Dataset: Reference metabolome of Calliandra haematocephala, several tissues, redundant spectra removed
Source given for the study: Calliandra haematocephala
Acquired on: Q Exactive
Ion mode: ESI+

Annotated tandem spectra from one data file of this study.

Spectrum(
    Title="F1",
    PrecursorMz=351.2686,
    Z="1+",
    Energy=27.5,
    ions={133.1013: (49, "C10H13+"), 121.1015: (56, "C9H13+"), 119.0859: (100, "C9H11+"), 109.1016: (59, "C8H13+"), 107.0860: (50, "C8H11+"), 105.0704: (95, "C8H9+"), 95.0861: (77, "C7H11+"), 93.0706: (70, "C7H9+"), 81.0706: (75, "C6H9+"), 69.0708: (52, "C5H9+")}
)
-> Composition C25H35O+; not identified further. Likely class: Prenol lipids.

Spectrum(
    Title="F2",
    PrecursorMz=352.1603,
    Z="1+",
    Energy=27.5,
    ions={145.0499: (38, "C6H9O4+"), 127.0393: (66, "C6H7O3+"), 109.0291: (23, "C6H5O2+"), 105.0188: (65, "C3H5O4+"), 97.0289: (52, "C5H5O2+"), 87.0085: (39, "C3H3O3+"), 85.0291: (100, "C4H5O2+"), 81.0343: (28, "C5H5O+"), 69.0707: (41, "C5H9+"), 69.0343: (40, "C4H5O+")}
)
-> Ion C14H26NO9+, likely [M+NH4]+ of C14H22O9; structure open.
Chance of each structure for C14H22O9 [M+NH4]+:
0.10 CC(C)=CCOC1OC(COC(=O)CC(=O)O)C(O)C(O)C1O (in silico)
0.04 C=CC(C)(C)OC1OC(COC(=O)CC(=O)O)C(O)C(O)C1O (in silico)
0.86 not listed

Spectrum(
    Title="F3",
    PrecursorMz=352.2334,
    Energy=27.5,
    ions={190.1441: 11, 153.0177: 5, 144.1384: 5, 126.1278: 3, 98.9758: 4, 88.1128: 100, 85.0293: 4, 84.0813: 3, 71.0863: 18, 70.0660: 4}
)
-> Unassigned.

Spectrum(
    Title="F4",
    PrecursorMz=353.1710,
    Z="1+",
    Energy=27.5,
    ions={353.1708: (98, "C17H25N2O6+ (precursor)"), 265.0708: (100, "C13H13O6+ (loss of C4H12N2)"), 219.0653: (81, "C12H11O4+"), 201.0548: 34, 177.0547: (32, "C10H9O3+"), 175.0391: (91, "C10H7O3+"), 147.0441: (28, "C9H7O2+"), 145.0286: (43, "C9H5O2+"), 119.0495: (33, "C8H7O+"), 72.0816: (27, "C4H10N+")}
)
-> Tentative composition C17H25N2O6+.

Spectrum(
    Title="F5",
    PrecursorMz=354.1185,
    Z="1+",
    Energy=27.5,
    ions={354.1187: (43, "C16H20NO8+ (precursor)"), 192.0657: (53, "C10H10NO3+"), 174.0552: (100, "C10H8NO2+"), 164.0708: (8, "C9H10NO2+"), 146.0602: (19, "C9H8NO+"), 122.0604: (5, "C7H8NO+"), 118.0655: (6, "C8H8N+"), 94.0658: (4, "C6H8N+")}
)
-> Composition C16H20NO8+; not identified further.

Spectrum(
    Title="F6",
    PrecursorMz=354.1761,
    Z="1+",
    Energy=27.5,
    ions={231.0503: 16, 145.0495: (29, "C6H9O4+"), 127.0392: (63, "C6H7O3+"), 109.0288: (28, "C6H5O2+"), 105.0188: (68, "C3H5O4+"), 97.0290: (36, "C5H5O2+"), 87.0083: (43, "C3H3O3+"), 85.0291: (100, "C4H5O2+"), 81.0343: (20, "C5H5O+"), 69.0343: (39, "C4H5O+")}
)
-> Ion C14H28NO9+, likely [M+NH4]+ of C14H24O9; structure open. Likely class: Fatty Acyls.
Chance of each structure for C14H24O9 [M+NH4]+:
0.07 CC(C)CCOC1OC(COC(=O)CC(=O)O)C(O)C(O)C1O (in silico)
0.05 CCCCCOC1OC(COC(=O)CC(=O)O)C(O)C(O)C1O (in silico)
0.88 not listed

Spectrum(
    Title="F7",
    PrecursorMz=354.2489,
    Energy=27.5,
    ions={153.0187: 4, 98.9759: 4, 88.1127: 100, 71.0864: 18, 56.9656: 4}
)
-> No confident match or formula.

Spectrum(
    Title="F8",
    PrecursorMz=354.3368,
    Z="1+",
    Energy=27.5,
    ions={354.3368: (100, "C22H44NO2+ (precursor)"), 336.3266: (5, "C22H42NO+ (loss of H2O)"), 106.0867: (8, "C4H12NO2+"), 95.0861: (5, "C7H11+"), 88.0763: (18, "C4H10NO+"), 81.0706: (8, "C6H9+"), 70.0660: (13, "C4H8N+"), 69.0707: (6, "C5H9+"), 67.0551: (12, "C5H7+"), 55.0552: (5, "C4H7+")}
)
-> Composition C22H44NO2+; not identified further.
Chance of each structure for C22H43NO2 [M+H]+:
0.32 CCCCCC=CCC=CCCCCCCCCN(CCO)CCO
0.68 not listed

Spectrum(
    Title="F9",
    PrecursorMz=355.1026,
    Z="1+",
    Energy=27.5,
    ions={193.0497: (100, "C10H9O4+")}
)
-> Composition C16H19O9+; not identified further.
Chance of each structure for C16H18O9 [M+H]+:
0.12 Scopolin, COc1cc2ccc(=O)oc2cc1OC1OC(CO)C(O)C(O)C1O
0.88 not listed

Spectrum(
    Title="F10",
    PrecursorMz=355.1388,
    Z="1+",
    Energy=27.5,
    ions={215.1070: (49, "C14H15O2+"), 205.1224: (38, "C13H17O2+"), 187.1119: (51, "C13H15O+"), 173.0963: (100, "C12H13O+"), 159.1169: (48, "C12H15+"), 145.1014: (69, "C11H13+"), 107.0860: (37, "C8H11+"), 105.0703: (98, "C8H9+"), 93.0705: (42, "C7H9+"), 79.0550: (39, "C6H7+")}
)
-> Ion C17H23O8+, likely [M+H]+ of C17H22O8; structure open.

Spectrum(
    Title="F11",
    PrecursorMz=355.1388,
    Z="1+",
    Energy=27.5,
    ions={215.1070: (49, "C14H15O2+"), 205.1224: (38, "C13H17O2+"), 187.1119: (51, "C13H15O+"), 173.0963: (100, "C12H13O+"), 159.1169: (48, "C12H15+"), 145.1014: (69, "C11H13+"), 107.0860: (37, "C8H11+"), 105.0703: (98, "C8H9+"), 93.0705: (42, "C7H9+"), 79.0550: (39, "C6H7+")}
)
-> Ion C17H23O8+, likely [M+H]+ of C17H22O8; structure open.

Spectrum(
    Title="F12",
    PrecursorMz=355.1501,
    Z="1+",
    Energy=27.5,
    ions={319.1288: (5, "C16H19N2O5+ (loss of 2 H2O)"), 285.0106: 4, 182.0815: (90, "C9H12NO3+"), 164.0709: (100, "C9H10NO2+"), 163.0394: (9, "C9H7O3+"), 136.0759: (62, "C8H10NO+"), 126.0552: (8, "C6H8NO2+"), 110.0606: (21, "C6H8NO+"), 91.0583: 8, 82.0658: (7, "C5H8N+")}
)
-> C16H23N2O7+ fits the precursor and fragments; [M+H]+ of C16H22N2O7. Structure not assigned.

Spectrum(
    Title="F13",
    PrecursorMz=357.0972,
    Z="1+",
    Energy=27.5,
    ions={357.0966: (46, "C19H17O7+ (precursor)"), 339.0864: (83, "C19H15O6+ (loss of H2O)"), 307.0602: (67, "C18H11O5+ (loss of CH6O2)"), 179.0340: (100, "C9H7O4+"), 162.0678: (19, "C10H10O2+•"), 161.0598: (79, "C10H9O2+"), 161.0236: (24, "C9H5O3+"), 147.0443: (25, "C9H7O2+"), 146.0363: (66, "C9H6O2+•"), 105.0704: (14, "C8H9+")}
)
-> Ion C19H17O7+, likely [M+H]+ of C19H16O7; structure open.

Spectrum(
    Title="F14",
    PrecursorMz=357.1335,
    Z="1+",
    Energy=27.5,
    ions={357.1336: (100, "C20H21O6+ (precursor)"), 219.1017: (67, "C13H15O3+"), 191.1062: (6, "C12H15O2+"), 177.0549: (25, "C10H9O3+"), 149.0599: (73, "C9H9O2+"), 139.0392: (41, "C7H7O3+"), 121.0652: (29, "C8H9O+"), 93.0704: (10, "C7H9+"), 91.0548: (7, "C7H7+"), 81.0708: (6, "C6H9+")}
)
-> Composition C20H21O6+; not identified further.

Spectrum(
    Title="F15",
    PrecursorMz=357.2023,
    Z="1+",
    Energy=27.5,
    ions={210.1490: (19, "C12H20NO2+"), 165.1278: (15, "C11H17O+"), 147.1170: (25, "C11H15+"), 147.0766: (31, "C5H11N2O3+"), 130.0501: (77, "C5H8NO3+"), 129.0661: (43, "C5H9N2O2+"), 105.0703: (14, "C8H9+"), 84.0451: (100, "C4H6NO+"), 83.0611: (30, "C4H7N2+"), 81.0706: (27, "C6H9+")}
)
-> Ion C17H29N2O6+, likely [M+H]+ of C17H28N2O6; structure open. Likely class: Carboxylic acids and derivatives.

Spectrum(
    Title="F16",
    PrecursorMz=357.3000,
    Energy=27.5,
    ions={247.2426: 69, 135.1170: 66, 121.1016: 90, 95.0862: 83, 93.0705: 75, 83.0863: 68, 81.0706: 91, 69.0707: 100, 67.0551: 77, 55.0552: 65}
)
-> No annotation.

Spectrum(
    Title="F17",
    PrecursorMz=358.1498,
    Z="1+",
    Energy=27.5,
    ions={268.0816: (29, "C12H14NO6+ (loss of C4H10O2)"), 250.0711: 18, 127.0391: (8, "C6H7O3+"), 124.0396: (100, "C6H6NO2+"), 109.0289: (10, "C6H5O2+"), 106.0292: (64, "C6H4NO+"), 85.0291: (14, "C4H5O2+"), 81.0342: (16, "C5H5O+"), 78.0346: (16, "C5H4N+"), 69.0343: (11, "C4H5O+")}
)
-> Ion C16H24NO8+, likely [M+H]+ of C16H23NO8; structure open.

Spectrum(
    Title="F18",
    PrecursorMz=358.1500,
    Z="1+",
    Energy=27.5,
    ions={196.1336: (33, "C11H18NO2+"), 196.0975: (23, "C10H14NO3+"), 153.0183: (34, "C7H5O4+"), 138.0915: (17, "C8H12NO+"), 138.0552: (26, "C7H8NO2+"), 121.0650: (100, "C8H9O+"), 98.9761: 30, 85.0293: (22, "C4H5O2+"), 70.0659: (16, "C4H8N+"), 56.9655: 17}
)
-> Ion C16H24NO8+, likely [M+H]+ of C16H23NO8; structure open.

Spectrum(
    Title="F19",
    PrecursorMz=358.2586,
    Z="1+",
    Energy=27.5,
    ions={275.1999: 37, 105.0704: (30, "C8H9+"), 95.0861: (28, "C7H11+"), 93.0704: (46, "C7H9+"), 91.0549: (36, "C7H7+"), 81.0705: (49, "C6H9+"), 79.0550: (41, "C6H7+"), 69.0707: (100, "C5H9+"), 67.0550: (56, "C5H7+"), 55.0551: (28, "C4H7+")}
)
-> Ion C19H36NO5+, likely [M+NH4]+ of C19H32O5; structure open.

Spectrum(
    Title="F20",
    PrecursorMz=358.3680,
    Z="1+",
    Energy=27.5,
    ions={358.3680: (100, "C22H48NO2+ (precursor)"), 340.3574: (5, "C22H46NO+ (loss of H2O)"), 106.0867: 9, 102.0919: 4, 88.0764: 16, 85.1020: (1, "C6H13+"), 71.0864: (3, "C5H11+"), 70.0660: 13, 58.0661: 1, 57.0708: (7, "C4H9+")}
)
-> Composition C22H48NO2+; not identified further.

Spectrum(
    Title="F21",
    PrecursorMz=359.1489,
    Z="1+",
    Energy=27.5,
    ions={359.1489: (100, "C20H23O6+ (precursor)"), 341.1386: (53, "C20H21O5+ (loss of H2O)"), 331.1532: 26, 327.1228: (88, "C19H19O5+ (loss of CH4O)"), 313.1437: (56, "C19H21O4+ (loss of CH2O2)"), 313.1070: (90, "C18H17O5+ (loss of C2H6O)"), 283.0967: (24, "C17H15O4+ (loss of C3H8O2)"), 253.0862: (51, "C16H13O3+"), 240.0781: (30, "C15H12O3+•"), 181.0496: (22, "C9H9O4+")}
)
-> Ion C20H23O6+, likely [M+H]+ of C20H22O6; structure open.
Chance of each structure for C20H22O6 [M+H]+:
0.44 COc1cc(-c2cc3cc(CCCO)cc(OC)c3o2)cc(OC)c1O
0.56 not listed

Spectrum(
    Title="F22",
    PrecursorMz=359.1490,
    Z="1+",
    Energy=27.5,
    ions={359.1490: (100, "C20H23O6+ (precursor)"), 341.1383: (52, "C20H21O5+ (loss of H2O)"), 331.1549: (25, "C19H23O5+ (loss of CO)"), 327.1227: (96, "C19H19O5+ (loss of CH4O)"), 313.1438: (56, "C19H21O4+ (loss of CH2O2)"), 313.1071: (85, "C18H17O5+ (loss of C2H6O)"), 283.0967: (26, "C17H15O4+ (loss of C3H8O2)"), 253.0861: (55, "C16H13O3+"), 240.0782: (27, "C15H12O3+•"), 181.0496: (24, "C9H9O4+")}
)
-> Ion C20H23O6+, likely [M+H]+ of C20H22O6; structure open.
Chance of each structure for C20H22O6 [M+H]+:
0.44 COc1cc(-c2cc3cc(CCCO)cc(OC)c3o2)cc(OC)c1O
0.56 not listed

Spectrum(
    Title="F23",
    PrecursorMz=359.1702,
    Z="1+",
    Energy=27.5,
    ions={197.1175: (100, "C11H17O3+"), 179.1068: (45, "C11H15O2+"), 161.0962: (13, "C11H13O+"), 135.1169: (24, "C10H15+"), 133.1013: (23, "C10H13+"), 107.0861: (25, "C8H11+"), 105.0703: (9, "C8H9+"), 93.0704: (11, "C7H9+"), 85.0291: (35, "C4H5O2+"), 69.0343: (8, "C4H5O+")}
)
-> Ion C17H27O8+, likely [M+H]+ of C17H26O8; structure open.
Chance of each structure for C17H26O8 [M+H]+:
0.38 CC1(C)CC(OC2OC(CO)C(O)C(O)C2O)CC2(C)OC(=O)C=C12
0.62 not listed

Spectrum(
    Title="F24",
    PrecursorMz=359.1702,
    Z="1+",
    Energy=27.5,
    ions={197.1175: (100, "C11H17O3+"), 179.1069: (17, "C11H15O2+"), 167.1068: (14, "C10H15O2+"), 151.1121: (9, "C10H15O+"), 133.1014: (19, "C10H13+"), 107.0860: (35, "C8H11+"), 105.0704: (8, "C8H9+"), 93.0705: (6, "C7H9+"), 86.0971: 6, 85.0291: (10, "C4H5O2+")}
)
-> Ion C17H27O8+, likely [M+H]+ of C17H26O8; structure open.

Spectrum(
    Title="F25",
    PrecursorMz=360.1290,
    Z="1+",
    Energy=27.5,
    ions={181.0496: (26, "C9H9O4+"), 163.0391: (66, "C9H7O3+"), 149.0235: (100, "C8H5O3+"), 85.0290: 4}
)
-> Ion C15H22NO9+, likely [M+NH4]+ of C15H18O9; structure open. Likely class: Organooxygen compounds.
Chance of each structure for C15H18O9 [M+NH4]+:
0.15 COC(=O)c1ccccc1C(=O)OC1OC(CO)C(O)C(O)C1O (in silico)
0.85 not listed

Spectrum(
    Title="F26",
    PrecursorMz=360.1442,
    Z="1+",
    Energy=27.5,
    ions={360.1444: (25, "C19H22NO6+ (precursor)"), 208.0970: (100, "C11H14NO3+"), 191.0704: (62, "C11H11O3+"), 190.0864: (14, "C11H12NO2+"), 173.0600: (8, "C11H9O2+"), 163.0756: (14, "C10H11O2+"), 147.0444: (8, "C9H7O2+"), 123.0444: (19, "C7H7O2+"), 121.0652: (8, "C8H9O+"), 72.0817: (7, "C4H10N+")}
)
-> Composition C19H22NO6+; not identified further. Likely class: Flavonoids.

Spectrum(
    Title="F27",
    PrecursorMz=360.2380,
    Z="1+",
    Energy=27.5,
    ions={125.0961: (49, "C8H13O+"), 97.1019: (56, "C7H13+"), 97.0653: (54, "C6H9O+"), 93.0704: (45, "C7H9+"), 81.0704: (45, "C6H9+"), 79.0550: (62, "C6H7+"), 69.0707: (100, "C5H9+"), 67.0551: (69, "C5H7+"), 59.0501: (72, "C3H7O+"), 55.0551: (69, "C4H7+")}
)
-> Ion C18H34NO6+, likely [M+NH4]+ of C18H30O6; structure open.

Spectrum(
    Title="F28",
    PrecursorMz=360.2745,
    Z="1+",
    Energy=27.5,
    ions={275.2003: (32, "C18H27O2+ (loss of CH11NO3)"), 203.1282: (28, "C10H19O4+"), 187.1332: (56, "C10H19O3+"), 173.1176: (100, "C9H17O3+"), 109.1018: (87, "C8H13+"), 107.0859: (50, "C8H11+"), 81.0707: (37, "C6H9+"), 79.0551: (31, "C6H7+"), 67.0551: (87, "C5H7+"), 55.0552: (30, "C4H7+")}
)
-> Ion C19H38NO5+, likely [M+NH4]+ of C19H34O5; structure open.

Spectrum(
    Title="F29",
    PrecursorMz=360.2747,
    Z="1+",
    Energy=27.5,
    ions={173.1175: (100, "C9H17O3+"), 121.1016: (56, "C9H13+"), 109.1019: (51, "C8H13+"), 107.0860: (46, "C8H11+"), 93.0706: (74, "C7H9+"), 81.0705: (40, "C6H9+"), 79.0549: (71, "C6H7+"), 71.0499: (72, "C4H7O+"), 69.0706: (42, "C5H9+"), 67.0552: (84, "C5H7+")}
)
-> Ion C19H38NO5+, likely [M+NH4]+ of C19H34O5; structure open. Likely class: Fatty Acyls.

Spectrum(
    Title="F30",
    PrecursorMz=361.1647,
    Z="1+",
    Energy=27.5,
    ions={285.1124: (35, "C17H17O4+ (loss of C3H8O2)"), 189.0911: (79, "C12H13O2+"), 181.0861: (100, "C10H13O3+"), 167.0706: (62, "C9H11O3+"), 161.0599: (36, "C10H9O2+"), 151.0755: (28, "C9H11O2+"), 129.0701: (31, "C10H9+"), 121.0650: (26, "C8H9O+"), 107.0496: (40, "C7H7O+"), 91.0549: (33, "C7H7+")}
)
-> Composition C20H25O6+; not identified further.

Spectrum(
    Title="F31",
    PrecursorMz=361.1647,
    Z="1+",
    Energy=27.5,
    ions={285.1124: (35, "C17H17O4+ (loss of C3H8O2)"), 189.0911: (79, "C12H13O2+"), 181.0861: (100, "C10H13O3+"), 167.0706: (62, "C9H11O3+"), 161.0599: (36, "C10H9O2+"), 151.0755: (28, "C9H11O2+"), 129.0701: (31, "C10H9+"), 121.0650: (26, "C8H9O+"), 107.0496: (40, "C7H7O+"), 91.0549: (33, "C7H7+")}
)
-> Composition C20H25O6+; not identified further.

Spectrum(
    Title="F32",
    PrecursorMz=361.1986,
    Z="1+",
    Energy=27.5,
    ions={361.1986: (20, "C19H30NaO5+ (precursor)"), 316.1604: 3, 315.1568: (100, "C17H24NaO4+ (loss of C2H6O)"), 287.1616: 4, 193.0497: (4, "C10H9O4+")}
)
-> Ion C19H30NaO5+, likely [M+Na]+ of C19H30O5; structure open.

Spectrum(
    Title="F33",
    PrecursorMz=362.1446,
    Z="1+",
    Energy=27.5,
    ions={236.0790: 6, 200.0919: (100, "C9H14NO4+"), 182.0813: (22, "C9H12NO3+"), 154.0864: (18, "C8H12NO2+"), 140.0707: (26, "C7H10NO2+"), 136.0759: (18, "C8H10NO+"), 122.0603: (20, "C7H8NO+"), 108.0812: (6, "C7H10N+"), 85.0290: (12, "C4H5O2+"), 69.0343: (7, "C4H5O+")}
)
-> Composition C15H24NO9+; not identified further.

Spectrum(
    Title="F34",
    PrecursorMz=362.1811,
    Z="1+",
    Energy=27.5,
    ions={241.1434: (6, "C13H21O4+"), 230.1389: (100, "C11H20NO4+"), 212.1285: (7, "C11H18NO3+"), 194.1178: (12, "C11H16NO2+"), 167.0703: (6, "C9H11O3+"), 154.0864: (19, "C8H12NO2+"), 140.0708: (13, "C7H10NO2+"), 122.0604: (10, "C7H8NO+"), 121.0650: (5, "C8H9O+"), 73.0292: (6, "C3H5O2+")}
)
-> Ion C16H28NO8+, likely [M+H]+ of C16H27NO8; structure open.

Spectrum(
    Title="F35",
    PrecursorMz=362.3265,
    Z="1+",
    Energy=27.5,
    ions={155.1791: (6, "C11H23+"), 115.0758: (35, "C6H11O2+"), 99.1171: (11, "C7H15+"), 97.0653: (7, "C6H9O+"), 85.1018: (61, "C6H13+"), 75.0446: (6, "C3H7O2+"), 71.0863: (72, "C5H11+"), 59.0500: (22, "C3H7O+"), 57.0708: (100, "C4H9+"), 57.0343: (9, "C3H5O+")}
)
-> Ion C20H44NO4+, likely [M+NH4]+ of C20H40O4; structure open.

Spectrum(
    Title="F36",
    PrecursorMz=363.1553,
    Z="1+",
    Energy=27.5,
    ions={345.1452: (23, "C18H21N2O5+ (loss of H2O)"), 331.1292: (23, "C17H19N2O5+ (loss of CH4O)"), 307.1293: (31, "C15H19N2O5+ (loss of C3H4O)"), 289.1183: (81, "C15H17N2O4+ (loss of C3H6O2)"), 222.0768: (33, "C11H12NO4+"), 204.0656: (73, "C11H10NO3+"), 190.0499: (42, "C10H8NO3+"), 172.0395: (47, "C10H6NO2+"), 140.0707: (100, "C7H10NO2+"), 122.0604: (81, "C7H8NO+")}
)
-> Composition C18H23N2O6+; not identified further.

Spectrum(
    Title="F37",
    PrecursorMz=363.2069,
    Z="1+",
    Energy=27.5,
    ions={363.2073: (19, "C23H27N2O2+ (precursor)"), 188.0708: (32, "C11H10NO2+"), 176.1436: (100, "C12H18N+"), 170.0603: 4, 146.0602: (46, "C9H8NO+"), 144.0810: (12, "C10H10N+"), 132.0809: 3, 118.0655: (32, "C8H8N+")}
)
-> Tentative composition C23H27N2O2+.

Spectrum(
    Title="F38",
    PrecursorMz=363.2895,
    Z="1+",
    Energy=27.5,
    ions={363.2894: (100, "C23H39O3+ (precursor)"), 307.2273: (9, "C19H31O3+ (loss of C4H8)"), 179.1431: (14, "C12H19O+"), 123.0807: (68, "C8H11O+"), 109.0652: (8, "C7H9O+"), 95.0861: (13, "C7H11+"), 81.0706: (14, "C6H9+"), 69.0707: (12, "C5H9+"), 67.0551: (8, "C5H7+"), 55.0552: (8, "C4H7+")}
)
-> Ion C23H39O3+, likely [M+H]+ of C23H38O3; structure open.
Chance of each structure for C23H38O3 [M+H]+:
0.29 methyl 11-(3,4-dimethyl-5-pentylfuran-2-yl)undec-10-enoate, CCCCCc1oc(C=CCCCCCCCCC(=O)OC)c(C)c1C
0.71 not listed
